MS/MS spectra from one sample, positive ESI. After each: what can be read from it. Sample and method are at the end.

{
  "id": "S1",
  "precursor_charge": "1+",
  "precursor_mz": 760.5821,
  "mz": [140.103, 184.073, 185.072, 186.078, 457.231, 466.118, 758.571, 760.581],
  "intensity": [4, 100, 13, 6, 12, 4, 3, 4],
  "ion": ["", "C5H15NO4P+", "", "", "", "", "", "C42H83NO8P+ precursor"]
}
[M+H]+ of PC 34:1, C42H82NO8P (rule-based lipid annotation). Retention time: 8.3 min.

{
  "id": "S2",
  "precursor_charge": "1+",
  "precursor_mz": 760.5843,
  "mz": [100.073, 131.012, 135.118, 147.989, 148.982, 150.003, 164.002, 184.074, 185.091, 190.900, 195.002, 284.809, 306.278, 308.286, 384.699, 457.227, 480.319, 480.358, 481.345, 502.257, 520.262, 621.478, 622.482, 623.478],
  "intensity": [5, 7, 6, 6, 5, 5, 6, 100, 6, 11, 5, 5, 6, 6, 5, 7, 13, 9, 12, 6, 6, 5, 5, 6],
  "ion": ["", "", "", "", "", "", "", "C12H10NO+", "", "", "", "", "C20H36NO+", "", "", "", "", "", "", "", "", "", "C33H69NO7P+", ""]
}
Level 3: PC 34:1 | C42H82NO8P | [M+H]+. Sum composition; the individual chains are not resolved. Retention time: 9.7 min.

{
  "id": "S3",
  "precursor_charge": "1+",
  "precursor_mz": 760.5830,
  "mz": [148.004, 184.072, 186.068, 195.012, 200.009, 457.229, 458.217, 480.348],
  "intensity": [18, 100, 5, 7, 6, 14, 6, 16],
  "ion": ["", "C5H15NO4P+", "", "", "C7H7NO4P+", "", "", ""]
}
phosphatidylcholine; PC 34:1; C42H82NO8P; [M+H]+. Retention time: 9.4 min.

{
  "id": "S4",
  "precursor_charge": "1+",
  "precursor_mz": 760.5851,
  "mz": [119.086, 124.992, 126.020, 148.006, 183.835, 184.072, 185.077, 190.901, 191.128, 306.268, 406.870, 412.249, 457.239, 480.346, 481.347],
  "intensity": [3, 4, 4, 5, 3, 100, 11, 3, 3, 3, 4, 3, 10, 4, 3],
  "ion": ["", "", "", "", "", "C5H15NO4P+", "", "", "", "", "", "", "", "C24H51NO6P+", ""]
}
[M+H]+ of PC 34:1, C42H82NO8P (rule-based lipid annotation). Retention time: 9.0 min.

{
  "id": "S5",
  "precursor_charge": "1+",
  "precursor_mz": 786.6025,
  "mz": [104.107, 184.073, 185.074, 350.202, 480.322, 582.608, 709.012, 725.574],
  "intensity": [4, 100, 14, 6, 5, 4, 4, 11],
  "ion": ["C5H14NO+", "C5H15NO4P+", "", "", "", "", "", ""]
}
[M+H]+ of PC 36:2, C44H84NO8P (rule-based lipid annotation). Retention time: 7.5 min.

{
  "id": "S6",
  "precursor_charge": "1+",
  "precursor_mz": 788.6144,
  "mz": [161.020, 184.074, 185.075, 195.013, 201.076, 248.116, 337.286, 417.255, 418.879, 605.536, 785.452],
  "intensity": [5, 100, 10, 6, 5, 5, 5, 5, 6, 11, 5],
  "ion": ["C2H10O6P+", "", "", "", "C9H13O5+", "", "", "", "", "", ""]
}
PC 36:1, C44H86NO8P, [M+H]+; phosphatidylcholine by its class-specific fragments. Retention time: 7.8 min.

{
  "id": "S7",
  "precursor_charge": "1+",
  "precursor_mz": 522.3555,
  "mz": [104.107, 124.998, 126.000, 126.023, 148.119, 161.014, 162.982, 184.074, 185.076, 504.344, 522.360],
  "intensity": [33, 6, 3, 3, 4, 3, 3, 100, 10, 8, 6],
  "ion": ["C5H14NO+", "", "", "", "", "", "", "", "", "C26H51NO6P+ loss of H2O", "C26H53NO7P+ precursor"]
}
Level 3: LPC 18:1 | C26H52NO7P | [M+H]+. Retention time: 6.9 min.

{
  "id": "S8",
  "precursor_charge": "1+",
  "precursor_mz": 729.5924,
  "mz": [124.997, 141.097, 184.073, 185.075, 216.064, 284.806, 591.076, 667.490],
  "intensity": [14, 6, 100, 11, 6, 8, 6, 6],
  "ion": ["C4HN2O3+", "", "C5H15NO4P+", "", "", "", "", ""]
}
sphingomyelin; SM 36:2;O2; C41H81N2O6P; [M+H]+. Retention time: 9.1 min.

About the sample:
Mass spectrometer: maXis
Method: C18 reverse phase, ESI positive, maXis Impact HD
Run type: blank
Study: Antibiotic Mice All Tissue
Keywords: Antibiotics, Bile Acids, Mice tissue
